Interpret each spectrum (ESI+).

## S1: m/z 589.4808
MEDIUM: m/z 109.103, 261.195, 133.098, 587.414, 314.269, 159.118 [C12H15+], 145.104, 339.290 [C21H39O3+], 121.101 [C9H13+], 131.089, 233.189 [C16H25O+], 163.148 [C12H19+], 315.229, 239.238 [C16H31O+], 187.151, 199.151, 499.440 [C30H59O5+ (loss of C7H6)], 177.157, 173.129, 123.116 [C9H15+], 249.181, 185.133 [C14H17+], 231.206, 334.245
STRONG: m/z 259.205 [C18H27O+], 313.273 [C19H37O3+], 147.117 [C11H15+], 105.071 [C8H9+], 333.246 [C21H33O3+], 135.115, 241.195 [C18H25+], 260.211, 573.487, 161.133 [C12H17+], 119.087 [C9H11+], 175.150
Assignment: C37H65O5+; most likely C37H64O5 as [M+H]+. No structure assigned. It comes off at 527 s.

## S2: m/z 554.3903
WEAK: m/z 229.098 [C13H13N2O2+], 136.078, 137.046, 187.106, 411.257, 201.124, 148.008, 215.134, 200.181, 464.225, 129.090, 208.130, 228.122, 536.268, 351.115, 212.104, 187.146, 363.213, 404.173, 244.161, 356.121, 173.119, 222.060, 120.080, 207.112, 269.158
MEDIUM: m/z 230.160, 183.151 [C10H19N2O+], 328.219 [C11H30N5O6+], 110.068, 197.122, 228.181, 211.143
STRONG: m/z 229.155 [C11H21N2O3+], 199.182 [C11H23N2O+], 227.175 [C12H23N2O2+]
Assignment: C28H52N5O6+; most likely C28H51N5O6 as [M+H]+. No structure assigned. It comes off at 224 s.

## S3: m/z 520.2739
WEAK: m/z 147.074, 229.153, 245.122, 263.108 [C18H15O2+], 279.127, 197.132, 185.094, 235.109, 213.120, 130.052, 332.163, 159.085, 144.123, 260.158, 212.105, 103.056, 351.175, 246.137, 155.083, 273.150, 226.156, 157.107, 169.134, 172.111, 121.081, 300.177, 136.078, 318.184, 197.095
MEDIUM: m/z 143.119 [C7H15N2O+], 171.114 [C8H15N2O2+], 350.167 [C12H24N5O7+], 217.134 [C13H17N2O+], 204.104
STRONG: m/z 203.102 [C8H15N2O4+], 120.082 [C8H10N+]
Assignment: C25H38N5O7+; most likely C25H37N5O7 as [M+H]+. No structure assigned. It comes off at 173 s.

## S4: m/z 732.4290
WEAK: m/z 299.177, 202.122, 300.174, 372.195, 273.161
MEDIUM: m/z 318.182 [C17H24N3O3+], 167.082 [C8H11N2O2+], 332.160, 201.124 [C9H17N2O3+], 314.150 [C17H20N3O3+], 245.128 [C14H17N2O2+], 563.327, 143.118 [C7H15N2O+], 417.251, 597.338, 270.182 [C13H24N3O3+], 157.098 [C7H13N2O2+], 173.129 [C8H17N2O2+], 217.134 [C13H17N2O+], 427.229, 484.256, 252.169, 397.245, 615.352, 281.169, 445.245, 732.431 [precursor]
STRONG: m/z 415.252, 185.093 [C8H13N2O3+], 298.174, 280.164, 120.082 [C8H10N+], 562.321, 416.256, 231.170 [C11H23N2O3+], 171.115
Assignment: C36H58N7O9+; most likely C36H57N7O9 as [M+H]+. No structure assigned. It comes off at 224 s.

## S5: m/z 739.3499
WEAK: m/z 428.181, 580.254, 448.206, 189.086 [C7H13N2O4+], 609.268, 446.196, 392.184, 355.193, 137.079, 447.220, 493.233, 347.164, 394.131, 183.111, 334.135, 410.187
MEDIUM: m/z 445.193, 279.096, 330.165, 380.142, 427.185, 312.155 [C14H22N3O5+], 319.167, 202.122 [C13H16NO+], 608.256, 284.159, 230.118, 296.167, 495.172, 381.205
STRONG: m/z 201.123 [C9H17N2O3+], 229.117, 136.076 [C8H10NO+], 251.103, 295.164, 217.081 [C8H13N2O5+]
Assignment: C33H51N6O13+; most likely C33H50N6O13 as [M+H]+. No structure assigned. It comes off at 212 s.

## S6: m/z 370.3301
MEDIUM: m/z 105.072, 145.099, 173.130, 107.087 [C8H11+], 159.121, 227.146, 123.116 [C9H15+], 353.306 [C22H41O3+ (loss of NH3)], 227.182, 201.163 [C15H21+], 259.163, 111.119, 199.142, 133.099, 280.270, 247.236, 163.151, 143.090, 116.075, 215.179, 203.146, 185.132 [C14H17+]
STRONG: m/z 132.103 [C6H14NO2+], 121.104, 149.129, 131.086 [C10H11+], 135.116 [C10H15+], 109.102 [C8H13+], 261.259 [C19H33+], 95.087 [C7H11+], 119.084 [C9H11+], 329.246, 147.115, 117.073, 187.147 [C14H19+], 279.266
Assignment: The ion is C22H44NO3+. It comes off at 447 s.

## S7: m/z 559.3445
MEDIUM: m/z 129.101, 229.145, 240.128 [C6H18N5O5+], 316.170, 400.242, 298.153, 143.117, 383.229, 212.139 [C10H18N3O2+], 314.175, 195.118 [C15H15+], 428.249 [C19H34N5O6+], 410.235, 213.121 [C5H17N4O5+], 203.107 [C13H15O2+], 159.096, 184.070, 217.121, 300.155 [C13H22N3O5+], 247.126, 212.112, 169.101 [C13H13+], 258.146 [C11H20N3O4+], 110.072 [C5H8N3+]
STRONG: m/z 297.155, 315.166, 228.133, 287.171 [C12H23N4O4+], 269.158, 173.129 [C8H17N2O2+], 171.116 [C13H15+], 202.082 [C7H12N3O4+], 201.124 [C9H17N2O3+], 270.150 [C17H20NO2+], 382.247, 245.186 [C12H25N2O3+]
Assignment: C25H47N6O8+; most likely C25H46N6O8 as [M+H]+. No structure assigned. Likely class: Carboxylic acids and derivatives. It comes off at 193 s.

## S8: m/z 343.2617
MEDIUM: m/z 195.115, 135.116 [C10H15+], 181.103 [C14H13+], 141.070 [C11H9+], 173.098, 343.258, 197.128, 199.111 [C14H15O+], 213.165 [C16H21+], 132.088, 201.162 [C15H21+], 283.201, 237.162
STRONG: m/z 117.070 [C9H9+], 131.086 [C10H11+], 145.101 [C11H13+], 301.215 [C20H29O2+ (loss of C3H6)], 159.119 [C12H15+], 173.132 [C13H17+], 185.132 [C14H17+], 157.103, 199.150 [C15H19+], 171.117 [C13H15+], 187.150 [C14H19+], 105.071 [C8H9+], 119.086 [C9H11+], 107.087 [C8H11+], 143.086 [C11H11+], 241.192, 133.101 [C10H13+], 302.223, 183.117 [C14H15+], 265.196 [C20H25+ (loss of C3H10O2)], 129.072, 121.101 [C9H13+], 147.117 [C11H15+]
Assignment: Ion formula probably C23H35O2+. It comes off at 424 s.

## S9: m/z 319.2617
MEDIUM: m/z 131.084, 109.103, 171.116 [C13H15+], 213.161, 163.146, 159.118 [C12H15+], 175.149 [C13H19+], 278.216, 207.143, 161.133 [C12H17+], 145.102 [C11H13+], 136.114, 235.170 [C15H23O2+ (loss of C6H12)], 129.073, 108.093, 259.209, 173.131, 185.132, 221.153 [C14H21O2+ (loss of C7H14)], 122.106, 157.101 [C12H13+], 147.082 [C10H11O+], 149.100, 199.147, 143.087, 150.134
STRONG: m/z 107.086 [C8H11+], 121.101 [C9H13+], 135.117 [C10H15+], 277.213, 105.070 [C8H9+], 133.101 [C10H13+], 119.088, 149.135, 147.120, 95.088
Assignment: The ion is C21H35O2+. It comes off at 420 s.

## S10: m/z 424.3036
MEDIUM: m/z 253.193, 213.164 [C16H21+], 239.176, 245.150, 335.232, 211.148 [C16H19+], 199.150 [C15H19+], 145.101 [C11H13+], 157.103 [C12H13+], 271.172, 185.130, 159.118 [C12H15+], 243.142, 253.160, 372.264, 143.087, 147.118 [C11H15+], 337.253, 161.135, 131.087 [C10H11+], 255.213, 389.270 [C24H37O4+ (loss of H2O + NH3)], 225.165 [C17H21+], 285.185, 227.145 [C16H19O+], 223.149 [C17H19+], 254.194, 171.121, 257.190, 299.200, 273.187, 183.120
STRONG: m/z 353.245 [C24H33O2+ (loss of H9NO3)], 371.257 [C24H35O3+ (loss of 2 H2O + NH3)], 354.251, 355.260
Assignment: C24H42NO5+; most likely C24H38O5 as [M+NH4]+. No structure assigned. Likely class: Steroids and steroid derivatives. It comes off at 274 s.
Chance of each structure for C24H38O5 [M+NH4]+: 0.22 3-alpha-7-beta-12-keto, CC(CCC(=O)O)C1CCC2C3C(O)CC4CC(O)CCC4(C)C3CC(=O)C12C; 0.09 7-Ketodeoxycholic acid, CC(CCC(=O)O)C1CCC2C3C(=O)CC4CC(O)CCC4(C)C3CC(O)C12C; 0.05 CC(CCC(=O)O)C1CCC2C3C(=CC(O)C12C)C1(C)CCC(O)CC1CC3O; 0.64 none of these

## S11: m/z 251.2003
MEDIUM: m/z 121.099, 131.086 [C10H11+], 135.117 [C10H15+], 135.079, 96.090, 111.085, 123.117 [C9H15+], 145.102, 149.095, 137.130, 109.066 [C7H9O+], 111.044 [C6H7O2+], 173.126, 159.120, 163.115, 144.099, 148.099, 108.095, 209.065, 191.179 [C14H23+ (loss of C2H4O2)], 105.071 [C8H9+], 119.083, 163.147 [C12H19+ (loss of C4H8O2)], 113.054, 164.129, 208.098, 138.074, 233.209, 195.150
STRONG: m/z 95.087 [C7H11+], 109.101 [C8H13+], 107.088
Assignment: The ion is C16H27O2+. It comes off at 328 s.
Chance of each structure for C16H26O2 [M+H]+: 0.23 Sclareolide, CC1(C)CCCC2(C)C1CCC1(C)OC(=O)CC12; 0.07 3,7,11-trimethyldodeca-2,6,10-trienyl formate, CC(C)=CCCC(C)=CCCC(C)=CCOC=O; 0.04 COC(=O)C=C(C)CCC1(C)C(C)=CCCC1C; 0.66 none of these

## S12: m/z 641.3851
MEDIUM: m/z 302.134 [C12H20N3O6+], 201.126, 256.133 [C16H18NO2+], 199.185, 229.155 [C11H21N2O3+], 285.122, 156.083, 227.172, 397.203 [C13H29N6O8+], 187.070, 302.104, 136.079, 129.069 [C10H9+], 261.137, 318.164, 173.097 [C12H13O+], 186.091 [C12H12NO+], 300.142, 413.242 [C19H33N4O6+], 215.135, 127.087 [C6H11N2O+], 120.082 [C8H10N+], 211.141 [C6H19N4O4+], 268.164, 188.073, 225.112, 243.090, 257.136, 159.073, 329.190
STRONG: m/z 415.216, 284.120, 243.136, 155.080, 416.218, 197.129 [C10H17N2O2+]
Assignment: C30H53N6O9+; most likely C30H52N6O9 as [M+H]+. No structure assigned. It comes off at 204 s.

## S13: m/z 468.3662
WEAK: m/z 303.230, 201.163 [C15H21+], 416.325, 259.170, 287.199, 175.150, 399.317, 261.184, 320.245, 215.175, 243.176, 289.211
MEDIUM: m/z 213.163 [C16H21+], 356.266, 415.319 [C27H43O3+ (loss of 2 H2O + NH3)], 159.118 [C12H15+], 319.241, 227.180 [C17H23+], 199.148 [C15H19+], 227.144 [C16H19O+], 209.132 [C16H17+], 147.117 [C11H15+], 338.252, 185.133 [C14H17+], 241.195 [C18H25+], 145.101 [C11H13+], 246.157, 211.147 [C16H19+], 229.158 [C16H21O+], 161.133 [C12H17+], 247.169 [C16H23O2+]
STRONG: m/z 397.308 [C27H41O2+ (loss of H9NO3)], 355.261 [C24H35O2+], 245.154 [C16H21O2+], 337.250 [C24H33O+], 398.312
Assignment: C27H50NO5+; most likely C27H46O5 as [M+NH4]+. No structure assigned. It comes off at 369 s.
Chance of each structure for C27H46O5 [M+NH4]+: 0.45 CC(C)OC(=O)CCC(C)C1CCC2C3C(O)CC4CC(O)CCC4(C)C3CC(O)C12C; 0.06 CCCOC(=O)CCC(C)C1CCC2C3C(O)CC4CC(O)CCC4(C)C3CC(O)C12C; 0.05 CC(C)OC1CCC2(C)C(C1)CC(O)C1C2CC(O)C2(C)C(C(C)CCC(=O)O)CCC12; 0.44 none of these

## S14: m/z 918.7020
WEAK: m/z 452.343, 417.326, 399.315, 466.328, 469.370, 356.268, 338.257, 373.273, 245.153, 901.678, 319.241
MEDIUM: m/z 473.322 [C36H41+], 451.339, 355.262 [C24H35O2+], 337.251 [C24H33O+], 468.367, 434.333
STRONG: m/z 415.318 [C27H43O3+], 397.308 [C27H41O2+], 416.322, 398.311, 433.328 [C27H45O4+]
Assignment: C54H96NO10+; most likely C27H46O5 as [2M+NH4]+. No structure assigned. Likely class: Steroids and steroid derivatives. Another ion of the same compound would help confirm this. It comes off at 367 s.

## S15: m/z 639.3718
WEAK: m/z 414.202 [C17H28N5O7+], 247.123 [C17H15N2+], 201.121, 280.203 [C15H26N3O2+], 246.114 [C14H16NO3+], 298.191, 202.128, 398.164, 417.174, 269.123, 413.144, 147.076, 200.181, 169.076, 167.089, 228.180, 115.054, 282.179, 324.141, 203.104, 231.093, 285.162, 278.128, 156.073
MEDIUM: m/z 169.096, 199.181 [C11H23N2O+], 343.170, 227.175 [C12H23N2O2+], 416.170 [C17H26N3O9+], 213.090, 413.192 [C19H29N2O8+], 141.104, 229.152, 195.114 [C10H15N2O2+]
STRONG: m/z 342.163, 245.114
Assignment: C30H51N6O9+; most likely C30H50N6O9 as [M+H]+. No structure assigned. It comes off at 172 s.

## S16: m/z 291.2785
WEAK: m/z 108.068, 135.093 [C8H11N2+], 122.083, 276.255, 263.246 [C17H31N2+ (loss of C2H4)], 121.078 [C7H9N2+], 274.252 [C19H32N+ (loss of NH3)], 150.121, 110.080, 137.110, 149.110, 123.094, 277.274, 136.098, 136.113, 234.209, 274.222, 95.055, 96.072, 275.248, 151.120, 235.219, 105.069
MEDIUM: m/z 109.077 [C6H9N2+]
STRONG: m/z 291.278 [precursor]
Assignment: The ion is C19H35N2+. It comes off at 492 s.

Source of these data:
Source given for the study: animalia
MS platform: maXis
Preparation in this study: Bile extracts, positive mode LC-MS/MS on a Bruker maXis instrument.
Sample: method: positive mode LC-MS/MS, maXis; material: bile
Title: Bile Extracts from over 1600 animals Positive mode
